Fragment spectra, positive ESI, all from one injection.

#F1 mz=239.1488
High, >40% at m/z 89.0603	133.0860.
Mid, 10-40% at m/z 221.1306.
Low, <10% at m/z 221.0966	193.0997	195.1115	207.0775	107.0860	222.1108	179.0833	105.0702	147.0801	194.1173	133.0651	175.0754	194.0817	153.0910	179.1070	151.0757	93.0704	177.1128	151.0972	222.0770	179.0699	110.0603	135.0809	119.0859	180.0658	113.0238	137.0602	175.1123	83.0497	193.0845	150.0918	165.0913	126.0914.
Ion formula C10H23O6+; adduct and structure open. Class: Organooxygen compounds. May be an in-source fragment. Eluted at 143 s.
Annotated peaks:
- m/z 89.0603 C4H9O2+
- m/z 107.0860 C8H11+
- m/z 133.0860 C6H13O3+

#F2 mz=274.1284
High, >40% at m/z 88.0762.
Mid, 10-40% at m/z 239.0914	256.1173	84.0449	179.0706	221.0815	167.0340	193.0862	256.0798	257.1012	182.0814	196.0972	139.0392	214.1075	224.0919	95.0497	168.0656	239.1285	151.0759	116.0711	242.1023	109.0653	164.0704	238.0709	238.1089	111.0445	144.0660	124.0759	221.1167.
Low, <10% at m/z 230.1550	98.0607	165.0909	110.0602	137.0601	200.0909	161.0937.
Ion formula C12H20NO6+; adduct and structure open. Eluted at 144 s.
Annotated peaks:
- m/z 84.0449 C4H6NO+
- m/z 88.0762 C4H10NO+
- m/z 95.0497 C6H7O+
- m/z 98.0607 C5H8NO+
- m/z 109.0653 C7H9O+
- m/z 110.0602 C6H8NO+
- m/z 111.0445 C6H7O2+
- m/z 116.0711 C5H10NO2+
- m/z 124.0759 C7H10NO+
- m/z 137.0601 C8H9O2+
- m/z 139.0392 C7H7O3+
- m/z 144.0660 C6H10NO3+
- m/z 151.0759 C9H11O2+
- m/z 164.0704 C9H10NO2+
- m/z 165.0909 C10H13O2+
- m/z 168.0656 C8H10NO3+
- m/z 179.0706 C10H11O3+ loss of C2H9NO3
- m/z 182.0814 C9H12NO3+ loss of C3H8O3
- m/z 193.0862 C11H13O3+ loss of CH7NO3
- m/z 196.0972 C10H14NO3+ loss of C2H6O3
- m/z 214.1075 C10H16NO4+ loss of C2H4O2
- m/z 221.0815 C12H13O4+ loss of 2 H2O + NH3
- m/z 224.0919 C11H14NO4+ loss of CH6O2
- m/z 238.1089 C12H16NO4+ loss of 2 H2O
- m/z 239.0914 C12H15O5+ loss of H2O + NH3
- m/z 242.1023 C11H16NO5+ loss of CH4O

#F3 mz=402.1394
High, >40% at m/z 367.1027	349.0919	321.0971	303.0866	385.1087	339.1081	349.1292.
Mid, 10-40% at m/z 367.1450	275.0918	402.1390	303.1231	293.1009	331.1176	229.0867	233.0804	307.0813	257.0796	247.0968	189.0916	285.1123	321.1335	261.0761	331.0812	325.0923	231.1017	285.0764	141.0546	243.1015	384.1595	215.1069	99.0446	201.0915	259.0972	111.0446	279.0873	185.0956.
C17H24NO10+; most likely C17H20O10 as [M+NH4]+. No structure assigned. Eluted at 146 s.
Annotated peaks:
- m/z 99.0446 C5H7O2+
- m/z 111.0446 C6H7O2+
- m/z 141.0546 C7H9O3+
- m/z 185.0956 C13H13O+
- m/z 189.0916 C12H13O2+
- m/z 201.0915 C13H13O2+
- m/z 215.1069 C14H15O2+
- m/z 229.0867 C14H13O3+
- m/z 231.1017 C14H15O3+
- m/z 243.1015 C15H15O3+
- m/z 247.0968 C14H15O4+
- m/z 259.0972 C15H15O4+
- m/z 261.0761 C14H13O5+
- m/z 275.0918 C15H15O5+
- m/z 279.0873 C14H15O6+
- m/z 285.0764 C16H13O5+
- m/z 303.0866 C16H15O6+ loss of CH9NO4
- m/z 307.0813 C15H15O7+ loss of C2H9NO3
- m/z 321.0971 C16H17O7+ loss of CH7NO3
- m/z 325.0923 C15H17O8+ loss of C2H7NO2
- m/z 331.0812 C17H15O7+ loss of H9NO3
- m/z 339.1081 C16H19O8+ loss of CH5NO2
- m/z 349.0919 C17H17O8+ loss of 2 H2O + NH3
- m/z 367.1027 C17H19O9+ loss of H2O + NH3
- m/z 402.1390 C17H24NO10+ precursor

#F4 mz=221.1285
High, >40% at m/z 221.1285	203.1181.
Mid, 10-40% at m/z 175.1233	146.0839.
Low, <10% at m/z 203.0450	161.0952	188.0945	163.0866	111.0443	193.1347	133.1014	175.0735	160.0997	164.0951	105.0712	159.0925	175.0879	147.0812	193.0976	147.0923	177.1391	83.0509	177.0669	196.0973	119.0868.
Ion formula C12H17N2O2+; adduct and structure open. Eluted at 146 s.
Annotated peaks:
- m/z 146.0839 C9H10N2+•
- m/z 175.1233 C11H15N2+ loss of CH2O2
- m/z 203.1181 C12H15N2O+ loss of H2O
- m/z 221.1285 C12H17N2O2+ precursor

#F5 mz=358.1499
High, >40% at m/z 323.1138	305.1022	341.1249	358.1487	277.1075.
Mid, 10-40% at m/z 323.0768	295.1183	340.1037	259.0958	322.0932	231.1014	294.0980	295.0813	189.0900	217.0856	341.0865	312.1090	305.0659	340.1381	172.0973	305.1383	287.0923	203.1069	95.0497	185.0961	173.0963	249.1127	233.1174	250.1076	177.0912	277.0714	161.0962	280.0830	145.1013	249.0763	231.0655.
Ion formula C16H24NO8+; adduct and structure open. Eluted at 147 s.
Annotated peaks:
- m/z 95.0497 C6H7O+
- m/z 145.1013 C11H13+
- m/z 161.0962 C11H13O+
- m/z 172.0973 C8H14NO3+
- m/z 177.0912 C11H13O2+
- m/z 185.0961 C13H13O+
- m/z 203.1069 C13H15O2+
- m/z 217.0856 C13H13O3+
- m/z 231.0655 C13H11O4+
- m/z 231.1014 C14H15O3+
- m/z 233.1174 C14H17O3+
- m/z 249.0763 C13H13O5+
- m/z 249.1127 C14H17O4+
- m/z 250.1076 C13H16NO4+
- m/z 277.0714 C14H13O6+ loss of C2H11NO2
- m/z 277.1075 C15H17O5+ loss of CH7NO3
- m/z 280.0830 C13H14NO6+ loss of C3H10O2
- m/z 287.0923 C16H15O5+ loss of H9NO3
- m/z 294.0980 C14H16NO6+ loss of C2H8O2
- m/z 295.0813 C14H15O7+ loss of C2H9NO
- m/z 295.1183 C15H19O6+ loss of CH5NO2
- m/z 305.1022 C16H17O6+ loss of 2 H2O + NH3
- m/z 312.1090 C14H18NO7+ loss of C2H6O
- m/z 323.1138 C16H19O7+ loss of H2O + NH3
- m/z 341.1249 C16H21O8+ loss of NH3
- m/z 358.1487 C16H24NO8+ precursor

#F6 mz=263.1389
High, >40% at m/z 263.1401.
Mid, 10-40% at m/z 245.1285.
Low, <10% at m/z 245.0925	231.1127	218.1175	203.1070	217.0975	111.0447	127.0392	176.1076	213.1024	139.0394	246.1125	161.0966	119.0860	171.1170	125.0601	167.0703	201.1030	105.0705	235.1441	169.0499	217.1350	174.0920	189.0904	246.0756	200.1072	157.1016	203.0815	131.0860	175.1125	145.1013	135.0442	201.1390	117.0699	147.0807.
Ion formula C14H19N2O3+; adduct and structure open. Eluted at 148 s.
Annotated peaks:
- m/z 105.0705 C8H9+
- m/z 111.0447 C6H7O2+
- m/z 117.0699 C9H9+
- m/z 119.0860 C9H11+
- m/z 125.0601 C7H9O2+
- m/z 127.0392 C6H7O3+
- m/z 131.0860 C10H11+
- m/z 135.0442 C8H7O2+
- m/z 139.0394 C7H7O3+
- m/z 145.1013 C11H13+
- m/z 147.0807 C10H11O+
- m/z 157.1016 C12H13+
- m/z 161.0966 C11H13O+
- m/z 167.0703 C9H11O3+ loss of C5H8N2
- m/z 171.1170 C13H15+ loss of CH4N2O3
- m/z 174.0920 C11H12NO+ loss of C3H7NO2
- m/z 175.1125 C12H15O+ loss of C2H4N2O2
- m/z 176.1076 C11H14NO+ loss of C3H5NO2
- m/z 200.1072 C13H14NO+ loss of CH5NO2
- m/z 201.1030 C12H13N2O+ loss of C2H6O2
- m/z 201.1390 C13H17N2+ loss of CH2O3
- m/z 203.0815 C11H11N2O2+ loss of C3H8O
- m/z 203.1070 C13H15O2+ loss of CH4N2O
- m/z 213.1024 C13H13N2O+ loss of CH6O2
- m/z 217.0975 C12H13N2O2+ loss of C2H6O
- m/z 217.1350 C13H17N2O+ loss of CH2O2
- m/z 218.1175 C13H16NO2+ loss of CH3NO
- m/z 231.1127 C13H15N2O2+ loss of CH4O
- m/z 235.1441 C13H19N2O2+ loss of CO
- m/z 245.1285 C14H17N2O2+ loss of H2O
- m/z 246.1125 C14H16NO3+ loss of NH3
- m/z 263.1401 C14H19N2O3+ precursor

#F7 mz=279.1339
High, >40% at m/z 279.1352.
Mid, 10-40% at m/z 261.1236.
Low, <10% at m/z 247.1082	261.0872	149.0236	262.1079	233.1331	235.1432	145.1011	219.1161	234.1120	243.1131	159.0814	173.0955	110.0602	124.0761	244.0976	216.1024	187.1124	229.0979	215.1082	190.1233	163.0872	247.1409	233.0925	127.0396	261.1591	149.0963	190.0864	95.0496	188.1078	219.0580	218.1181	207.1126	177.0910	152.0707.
Ion formula C14H19N2O4+; adduct and structure open. Eluted at 149 s.
Annotated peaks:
- m/z 95.0496 C6H7O+
- m/z 110.0602 C6H8NO+
- m/z 124.0761 C7H10NO+
- m/z 127.0396 C6H7O3+
- m/z 145.1011 C11H13+
- m/z 149.0236 C8H5O3+
- m/z 149.0963 C10H13O+
- m/z 152.0707 C8H10NO2+
- m/z 159.0814 C11H11O+
- m/z 163.0872 C9H11N2O+
- m/z 177.0910 C11H13O2+
- m/z 187.1124 C13H15O+ loss of CH4N2O3
- m/z 188.1078 C12H14NO+ loss of C2H5NO3
- m/z 190.0864 C11H12NO2+ loss of C3H7NO2
- m/z 190.1233 C12H16NO+ loss of C2H3NO3
- m/z 207.1126 C11H15N2O2+ loss of C3H4O2
- m/z 216.1024 C13H14NO2+ loss of CH5NO2
- m/z 218.1181 C13H16NO2+ loss of CH3NO2
- m/z 229.0979 C13H13N2O2+ loss of CH6O2
- m/z 233.0925 C12H13N2O3+ loss of C2H6O
- m/z 243.1131 C14H15N2O2+ loss of 2 H2O
- m/z 244.0976 C14H14NO3+ loss of H2O + NH3
- m/z 247.1082 C13H15N2O3+ loss of CH4O
- m/z 261.1236 C14H17N2O3+ loss of H2O
- m/z 262.1079 C14H16NO4+ loss of NH3
- m/z 279.1352 C14H19N2O4+ precursor

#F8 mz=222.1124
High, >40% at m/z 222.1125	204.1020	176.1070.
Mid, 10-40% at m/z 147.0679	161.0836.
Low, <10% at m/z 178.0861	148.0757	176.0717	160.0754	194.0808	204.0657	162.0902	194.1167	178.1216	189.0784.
C12H16NO3+; most likely C12H15NO3 as [M+H]+. No structure assigned. Eluted at 150 s.
Annotated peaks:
- m/z 147.0679 C9H9NO+•
- m/z 148.0757 C9H10NO+ loss of C3H6O2
- m/z 161.0836 C10H11NO+•
- m/z 176.1070 C11H14NO+ loss of CH2O2
- m/z 178.0861 C10H12NO2+ loss of C2H4O
- m/z 204.1020 C12H14NO2+ loss of H2O
- m/z 222.1125 C12H16NO3+ precursor

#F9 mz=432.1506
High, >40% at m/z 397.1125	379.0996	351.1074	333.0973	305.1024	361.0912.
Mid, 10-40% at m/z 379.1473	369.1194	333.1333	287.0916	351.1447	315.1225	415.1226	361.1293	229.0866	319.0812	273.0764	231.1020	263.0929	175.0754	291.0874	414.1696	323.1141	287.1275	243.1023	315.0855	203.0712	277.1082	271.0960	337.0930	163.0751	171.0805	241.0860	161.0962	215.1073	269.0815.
Ion formula C18H26NO11+; adduct and structure open. Eluted at 154 s.
Annotated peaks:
- m/z 161.0962 C11H13O+
- m/z 163.0751 C10H11O2+
- m/z 171.0805 C12H11O+
- m/z 175.0754 C11H11O2+
- m/z 203.0712 C12H11O3+
- m/z 215.1073 C14H15O2+
- m/z 229.0866 C14H13O3+
- m/z 231.1020 C14H15O3+
- m/z 241.0860 C15H13O3+
- m/z 243.1023 C15H15O3+
- m/z 263.0929 C14H15O5+
- m/z 269.0815 C16H13O4+
- m/z 273.0764 C15H13O5+
- m/z 277.1082 C15H17O5+
- m/z 287.0916 C16H15O5+
- m/z 287.1275 C17H19O4+
- m/z 291.0874 C15H15O6+
- m/z 305.1024 C16H17O6+
- m/z 319.0812 C16H15O7+
- m/z 323.1141 C16H19O7+
- m/z 333.0973 C17H17O7+ loss of CH9NO4
- m/z 337.0930 C16H17O8+ loss of C2H9NO3
- m/z 351.1074 C17H19O8+ loss of CH7NO3
- m/z 369.1194 C17H21O9+ loss of CH5NO2
- m/z 379.1473 C15H25NO10+•
- m/z 397.1125 C18H21O10+ loss of H2O + NH3

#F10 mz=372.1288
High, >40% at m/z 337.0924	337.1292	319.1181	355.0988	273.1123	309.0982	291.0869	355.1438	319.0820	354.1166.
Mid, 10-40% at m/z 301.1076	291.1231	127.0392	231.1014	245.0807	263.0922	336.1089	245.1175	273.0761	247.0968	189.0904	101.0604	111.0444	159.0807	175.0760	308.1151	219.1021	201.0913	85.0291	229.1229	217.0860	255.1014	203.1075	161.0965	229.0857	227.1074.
Ion formula C16H22NO9+; adduct and structure open. Eluted at 161 s.
Annotated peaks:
- m/z 85.0291 C4H5O2+
- m/z 101.0604 C5H9O2+
- m/z 111.0444 C6H7O2+
- m/z 127.0392 C6H7O3+
- m/z 159.0807 C11H11O+
- m/z 161.0965 C11H13O+
- m/z 175.0760 C11H11O2+
- m/z 201.0913 C13H13O2+
- m/z 203.1075 C13H15O2+
- m/z 217.0860 C13H13O3+
- m/z 219.1021 C13H15O3+
- m/z 227.1074 C15H15O2+
- m/z 229.0857 C14H13O3+
- m/z 229.1229 C15H17O2+
- m/z 231.1014 C14H15O3+
- m/z 245.0807 C14H13O4+
- m/z 245.1175 C15H17O3+
- m/z 247.0968 C14H15O4+
- m/z 263.0922 C14H15O5+
- m/z 273.0761 C15H13O5+ loss of CH9NO4
- m/z 291.0869 C15H15O6+ loss of CH7NO3
- m/z 309.0982 C15H17O7+ loss of CH5NO2
- m/z 319.0820 C16H15O7+ loss of 2 H2O + NH3
- m/z 336.1089 C16H18NO7+ loss of 2 H2O
- m/z 337.0924 C16H17O8+ loss of H2O + NH3

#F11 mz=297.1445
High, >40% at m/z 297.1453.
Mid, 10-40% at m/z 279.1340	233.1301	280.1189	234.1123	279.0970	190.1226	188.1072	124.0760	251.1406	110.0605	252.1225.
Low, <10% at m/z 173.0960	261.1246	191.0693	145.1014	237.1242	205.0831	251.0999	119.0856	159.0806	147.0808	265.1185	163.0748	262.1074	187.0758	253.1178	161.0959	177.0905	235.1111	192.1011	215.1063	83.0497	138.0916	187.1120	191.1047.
Ion formula C14H21N2O5+; adduct and structure open. Eluted at 161 s.
Annotated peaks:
- m/z 83.0497 C5H7O+
- m/z 110.0605 C6H8NO+
- m/z 119.0856 C9H11+
- m/z 124.0760 C7H10NO+
- m/z 138.0916 C8H12NO+
- m/z 145.1014 C11H13+
- m/z 147.0808 C10H11O+
- m/z 159.0806 C11H11O+
- m/z 161.0959 C11H13O+
- m/z 163.0748 C10H11O2+
- m/z 187.0758 C12H11O2+
- m/z 187.1120 C13H15O+
- m/z 188.1072 C12H14NO+
- m/z 190.1226 C12H16NO+
- m/z 205.0831 C7H13N2O5+ loss of C7H8
- m/z 233.1301 C13H17N2O2+ loss of CH2O2 + H2O
- m/z 234.1123 C13H16NO3+ loss of CH5NO2
- m/z 237.1242 C12H17N2O3+ loss of C2H4O2
- m/z 251.1406 C13H19N2O3+ loss of CH2O2
- m/z 261.1246 C14H17N2O3+ loss of 2 H2O
- m/z 262.1074 C14H16NO4+ loss of H2O + NH3
- m/z 265.1185 C13H17N2O4+ loss of CH4O
- m/z 279.1340 C14H19N2O4+ loss of H2O
- m/z 280.1189 C14H18NO5+ loss of NH3
- m/z 297.1453 C14H21N2O5+ precursor

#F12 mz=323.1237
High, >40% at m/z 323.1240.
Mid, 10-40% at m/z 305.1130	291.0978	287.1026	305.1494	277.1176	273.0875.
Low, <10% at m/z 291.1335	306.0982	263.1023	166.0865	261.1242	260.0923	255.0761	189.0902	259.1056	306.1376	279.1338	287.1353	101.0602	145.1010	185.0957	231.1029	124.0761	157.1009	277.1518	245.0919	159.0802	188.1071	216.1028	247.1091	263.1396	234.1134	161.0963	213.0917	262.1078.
Ion formula C15H19N2O6+; adduct and structure open. Eluted at 163 s.
Annotated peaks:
- m/z 101.0602 C5H9O2+
- m/z 124.0761 C7H10NO+
- m/z 145.1010 C11H13+
- m/z 157.1009 C12H13+
- m/z 159.0802 C11H11O+
- m/z 161.0963 C11H13O+
- m/z 166.0865 C9H12NO2+
- m/z 185.0957 C13H13O+
- m/z 188.1071 C12H14NO+
- m/z 213.0917 C14H13O2+
- m/z 216.1028 C13H14NO2+
- m/z 231.1029 C14H15O3+ loss of CH4N2O3
- m/z 234.1134 C13H16NO3+ loss of C2H3NO3
- m/z 245.0919 C13H13N2O3+ loss of C2H6O3
- m/z 247.1091 C13H15N2O3+ loss of C2H4O3
- m/z 255.0761 C14H11N2O3+ loss of CH8O3
- m/z 259.1056 C11H17NO6+•
- m/z 260.0923 C14H14NO4+ loss of CH5NO2
- m/z 261.1242 C14H17N2O3+ loss of CH2O3
- m/z 262.1078 C14H16NO4+ loss of CH3NO2
- m/z 273.0875 C14H13N2O4+ loss of CH6O2
- m/z 279.1338 C14H19N2O4+ loss of CO2
- m/z 287.1026 C15H15N2O4+ loss of 2 H2O
- m/z 291.0978 C14H15N2O5+ loss of CH4O
- m/z 305.1130 C15H17N2O5+ loss of H2O
- m/z 306.0982 C15H16NO6+ loss of NH3
- m/z 323.1240 C15H19N2O6+ precursor

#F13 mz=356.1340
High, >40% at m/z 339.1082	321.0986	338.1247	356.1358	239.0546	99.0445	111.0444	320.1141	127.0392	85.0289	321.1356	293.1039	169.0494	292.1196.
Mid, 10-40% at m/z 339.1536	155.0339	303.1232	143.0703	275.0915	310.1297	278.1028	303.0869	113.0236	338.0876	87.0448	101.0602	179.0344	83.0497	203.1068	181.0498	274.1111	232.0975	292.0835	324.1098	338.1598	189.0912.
Ion formula C16H22NO8+; adduct and structure open. Eluted at 165 s.
Annotated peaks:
- m/z 83.0497 C5H7O+
- m/z 85.0289 C4H5O2+
- m/z 87.0448 C4H7O2+
- m/z 99.0445 C5H7O2+
- m/z 101.0602 C5H9O2+
- m/z 111.0444 C6H7O2+
- m/z 113.0236 C5H5O3+
- m/z 127.0392 C6H7O3+
- m/z 143.0703 C7H11O3+
- m/z 155.0339 C7H7O4+
- m/z 169.0494 C8H9O4+
- m/z 179.0344 C9H7O4+
- m/z 181.0498 C9H9O4+
- m/z 189.0912 C12H13O2+
- m/z 203.1068 C13H15O2+
- m/z 232.0975 C13H14NO3+
- m/z 275.0915 C15H15O5+ loss of CH7NO3
- m/z 278.1028 C14H16NO5+ loss of C2H6O3
- m/z 292.1196 C15H18NO5+ loss of CH2O2 + H2O
- m/z 293.1039 C15H17O6+ loss of CH5NO2
- m/z 303.0869 C16H15O6+ loss of 2 H2O + NH3
- m/z 310.1297 C15H20NO6+ loss of CH2O2
- m/z 320.1141 C16H18NO6+ loss of 2 H2O
- m/z 321.0986 C16H17O7+ loss of H2O + NH3
- m/z 324.1098 C15H18NO7+ loss of CH4O
- m/z 338.1247 C16H20NO7+ loss of H2O
- m/z 339.1082 C16H19O8+ loss of NH3
- m/z 356.1358 C16H22NO8+ precursor

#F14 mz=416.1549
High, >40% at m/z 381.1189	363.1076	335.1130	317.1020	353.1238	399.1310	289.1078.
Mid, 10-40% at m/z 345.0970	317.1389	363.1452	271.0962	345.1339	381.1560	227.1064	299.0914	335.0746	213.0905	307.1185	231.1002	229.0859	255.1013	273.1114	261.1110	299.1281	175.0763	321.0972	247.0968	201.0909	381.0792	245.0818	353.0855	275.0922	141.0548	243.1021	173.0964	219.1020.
C18H26NO10+; most likely C18H22O10 as [M+NH4]+. No structure assigned. Eluted at 167 s.
Annotated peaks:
- m/z 141.0548 C7H9O3+
- m/z 175.0763 C11H11O2+
- m/z 201.0909 C13H13O2+
- m/z 219.1020 C13H15O3+
- m/z 227.1064 C15H15O2+
- m/z 243.1021 C15H15O3+
- m/z 247.0968 C14H15O4+
- m/z 255.1013 C16H15O3+
- m/z 275.0922 C15H15O5+
- m/z 289.1078 C16H17O5+
- m/z 299.0914 C17H15O5+
- m/z 307.1185 C16H19O6+
- m/z 317.1020 C17H17O6+ loss of CH9NO4
- m/z 321.0972 C16H17O7+ loss of C2H9NO3
- m/z 335.1130 C17H19O7+ loss of CH7NO3
- m/z 345.0970 C18H17O7+ loss of H9NO3
- m/z 353.1238 C17H21O8+ loss of CH5NO2
- m/z 363.1076 C18H19O8+ loss of 2 H2O + NH3
- m/z 381.1189 C18H21O9+ loss of H2O + NH3
- m/z 399.1310 C18H23O10+ loss of NH3

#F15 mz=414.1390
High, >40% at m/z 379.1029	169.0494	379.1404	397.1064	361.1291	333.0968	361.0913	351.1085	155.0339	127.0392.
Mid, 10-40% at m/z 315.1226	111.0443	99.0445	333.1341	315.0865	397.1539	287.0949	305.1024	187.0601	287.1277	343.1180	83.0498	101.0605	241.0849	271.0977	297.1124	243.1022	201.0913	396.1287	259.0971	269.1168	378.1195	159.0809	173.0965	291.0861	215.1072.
Ion formula C18H24NO10+; adduct and structure open. Eluted at 168 s.
Annotated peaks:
- m/z 83.0498 C5H7O+
- m/z 99.0445 C5H7O2+
- m/z 101.0605 C5H9O2+
- m/z 111.0443 C6H7O2+
- m/z 127.0392 C6H7O3+
- m/z 155.0339 C7H7O4+
- m/z 159.0809 C11H11O+
- m/z 169.0494 C8H9O4+
- m/z 187.0601 C8H11O5+
- m/z 201.0913 C13H13O2+
- m/z 215.1072 C14H15O2+
- m/z 243.1022 C15H15O3+
- m/z 259.0971 C15H15O4+
- m/z 271.0977 C16H15O4+
- m/z 287.1277 C17H19O4+
- m/z 291.0861 C15H15O6+
- m/z 305.1024 C16H17O6+
- m/z 315.0865 C17H15O6+ loss of CH9NO4
- m/z 333.0968 C17H17O7+ loss of CH7NO3
- m/z 351.1085 C17H19O8+ loss of CH5NO2
- m/z 378.1195 C18H20NO8+ loss of 2 H2O
- m/z 379.1029 C18H19O9+ loss of H2O + NH3
- m/z 396.1287 C18H22NO9+ loss of H2O

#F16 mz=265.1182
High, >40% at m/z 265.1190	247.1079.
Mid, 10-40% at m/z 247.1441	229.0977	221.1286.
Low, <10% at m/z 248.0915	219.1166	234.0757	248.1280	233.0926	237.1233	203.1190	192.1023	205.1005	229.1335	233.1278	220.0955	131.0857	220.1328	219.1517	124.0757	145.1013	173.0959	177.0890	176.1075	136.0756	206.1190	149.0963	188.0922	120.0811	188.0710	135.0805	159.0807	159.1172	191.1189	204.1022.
Ion formula C13H17N2O4+; adduct and structure open. Eluted at 169 s.
Annotated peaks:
- m/z 120.0811 C8H10N+
- m/z 124.0757 C7H10NO+
- m/z 131.0857 C10H11+
- m/z 135.0805 C9H11O+
- m/z 136.0756 C8H10NO+
- m/z 145.1013 C11H13+
- m/z 149.0963 C10H13O+
- m/z 159.0807 C11H11O+
- m/z 159.1172 C12H15+
- m/z 176.1075 C11H14NO+ loss of C2H3NO3
- m/z 188.0710 C11H10NO2+ loss of C2H7NO2
- m/z 188.0922 C8H14NO4+ loss of C5H3N
- m/z 191.1189 C11H15N2O+ loss of C2H2O3
- m/z 192.1023 C11H14NO2+ loss of C2H3NO2
- m/z 203.1190 C12H15N2O+ loss of CH2O3
- m/z 204.1022 C12H14NO2+ loss of CH3NO2
- m/z 206.1190 C12H16NO2+ loss of CHNO2
- m/z 221.1286 C12H17N2O2+ loss of CO2
- m/z 229.0977 C13H13N2O2+ loss of 2 H2O
- m/z 233.0926 C12H13N2O3+ loss of CH4O
- m/z 237.1233 C12H17N2O3+ loss of CO
- m/z 247.1079 C13H15N2O3+ loss of H2O
- m/z 248.0915 C13H14NO4+ loss of NH3
- m/z 265.1190 C13H17N2O4+ precursor

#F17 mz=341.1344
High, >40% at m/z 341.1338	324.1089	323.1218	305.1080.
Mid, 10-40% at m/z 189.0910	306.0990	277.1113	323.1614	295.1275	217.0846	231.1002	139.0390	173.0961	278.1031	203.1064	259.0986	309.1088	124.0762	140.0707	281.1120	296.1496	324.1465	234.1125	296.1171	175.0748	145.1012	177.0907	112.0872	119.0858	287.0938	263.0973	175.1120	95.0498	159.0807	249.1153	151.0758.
Ion formula C15H21N2O7+; adduct and structure open. This ion alone may not settle the call. Eluted at 170 s.
Annotated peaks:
- m/z 95.0498 C6H7O+
- m/z 119.0858 C9H11+
- m/z 124.0762 C7H10NO+
- m/z 139.0390 C7H7O3+
- m/z 140.0707 C7H10NO2+
- m/z 145.1012 C11H13+
- m/z 151.0758 C9H11O2+
- m/z 159.0807 C11H11O+
- m/z 175.0748 C11H11O2+
- m/z 175.1120 C12H15O+
- m/z 177.0907 C11H13O2+
- m/z 189.0910 C12H13O2+
- m/z 203.1064 C13H15O2+
- m/z 234.1125 C13H16NO3+
- m/z 278.1031 C14H16NO5+ loss of CH5NO2
- m/z 306.0990 C15H16NO6+ loss of H2O + NH3
- m/z 309.1088 C14H17N2O6+ loss of CH4O
- m/z 324.1089 C15H18NO7+ loss of NH3
- m/z 341.1338 C15H21N2O7+ precursor

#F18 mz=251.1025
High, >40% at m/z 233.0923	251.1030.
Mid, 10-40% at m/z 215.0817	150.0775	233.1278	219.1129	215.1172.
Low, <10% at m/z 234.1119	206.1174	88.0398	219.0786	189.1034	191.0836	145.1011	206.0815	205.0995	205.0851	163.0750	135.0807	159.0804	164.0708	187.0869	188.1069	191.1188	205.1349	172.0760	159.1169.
Ion formula C12H15N2O4+; adduct and structure open. Eluted at 171 s.
Annotated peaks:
- m/z 88.0398 C3H6NO2+
- m/z 215.0817 C12H11N2O2+ loss of 2 H2O
- m/z 233.0923 C12H13N2O3+ loss of H2O
- m/z 251.1030 C12H15N2O4+ precursor

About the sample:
Source given for the study: environmental samples
Acquired on: Q Exactive
Preparation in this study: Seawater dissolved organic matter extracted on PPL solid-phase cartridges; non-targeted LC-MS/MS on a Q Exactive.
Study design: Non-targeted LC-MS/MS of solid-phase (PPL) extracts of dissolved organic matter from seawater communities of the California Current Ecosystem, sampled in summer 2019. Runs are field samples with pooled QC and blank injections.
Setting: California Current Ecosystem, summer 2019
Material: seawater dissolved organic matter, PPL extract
Extract: PPL solid-phase extraction
Dataset: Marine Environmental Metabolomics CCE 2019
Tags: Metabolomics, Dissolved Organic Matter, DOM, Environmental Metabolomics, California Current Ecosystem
